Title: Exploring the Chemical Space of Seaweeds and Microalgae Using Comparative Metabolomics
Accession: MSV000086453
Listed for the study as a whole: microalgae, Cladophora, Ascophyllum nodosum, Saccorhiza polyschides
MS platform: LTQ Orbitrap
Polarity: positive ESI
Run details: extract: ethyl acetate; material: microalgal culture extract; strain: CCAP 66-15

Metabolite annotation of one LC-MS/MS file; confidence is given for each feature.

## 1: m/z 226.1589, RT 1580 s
strong (>30%): 170.0961 [C12H12N+ loss of C4H8] 226.1585 [C16H20N+ precursor]
medium (5-30%): 134.0963 [C9H12N+ loss of C7H8]
weak (<5%): 148.1118 149.1198 [C10H15N+•] 204.0020 211.1352
Interpretation: Ion formula C16H20N+; adduct and structure open.

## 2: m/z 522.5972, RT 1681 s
strong (>30%): 270.3148 [C18H40N+] 298.3461 [C20H44N+] 522.5960 [C36H76N+ precursor]
medium (5-30%): 201.1802 203.9127 203.9975 204.0814 271.3171 294.0700 299.3485 391.2836 448.9500 472.9862
weak (<5%): 152.1921 166.1027 199.9775 201.2315 213.8971 213.9035 256.8332 256.8641 294.0443 329.6748 329.8428 374.7984 389.3198 473.0217
Interpretation: Ion formula C36H76N+; adduct and structure open.

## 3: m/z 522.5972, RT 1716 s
strong (>30%): 270.3150 [C18H40N+] 298.3462 [C20H44N+] 522.5958 [C36H76N+ precursor]
medium (5-30%): 201.1820 203.9161 204.0009 271.3180 293.9230 294.0691 299.3494 391.2844 448.9640
weak (<5%): 158.9360 164.1690 173.1155 201.1295 204.0862 256.7725 256.8574 262.1063 283.7205 293.9733 293.9989 294.0124 315.6812 320.3134 372.0944 381.9885 389.2932 406.2403 431.4437 448.9361 456.5471 465.2177 472.9690 488.8746
Interpretation: Ion formula C36H76N+; adduct and structure open.

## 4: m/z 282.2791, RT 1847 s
strong (>30%): 247.2414 [C18H31+ loss of H2O + NH3] 265.2518 [C18H33O+ loss of NH3]
medium (5-30%): 134.0963 149.1324 [C11H17+] 163.1478 170.0962 226.1586
weak (<5%): 135.1166 151.1480 156.1381 170.1538 177.1633 184.1694 191.1790 198.1850 204.0036 210.1275 212.2005 226.2160 227.1618
Interpretation: Ion formula C18H36NO+; adduct and structure open.

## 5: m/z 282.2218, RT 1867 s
strong (>30%): 134.0962 [C9H12N+] 211.1353 [C15H17N+•]
medium (5-30%): 135.0996 170.0962 [C12H12N+] 196.1119 [C14H14N+ loss of C6H14] 210.1274 [C15H16N+ loss of C5H12] 212.1383 247.2415 265.2520 282.2210 [C20H28N+ precursor]
weak (<5%): 180.0802 181.0881 182.0963 204.0095 226.1587
Interpretation: Ion C20H28N+, likely [M+H]+ of C20H27N; structure open.
Structure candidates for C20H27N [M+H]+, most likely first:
0.32 N-phenyl-4-(2,4,4-trimethylpentan-2-yl)aniline, CC(C)(C)CC(C)(C)c1ccc(Nc2ccccc2)cc1
0.04 DBDPA, CC(C)(C)c1ccc(Nc2ccc(C(C)(C)C)cc2)cc1
0.64 none of these
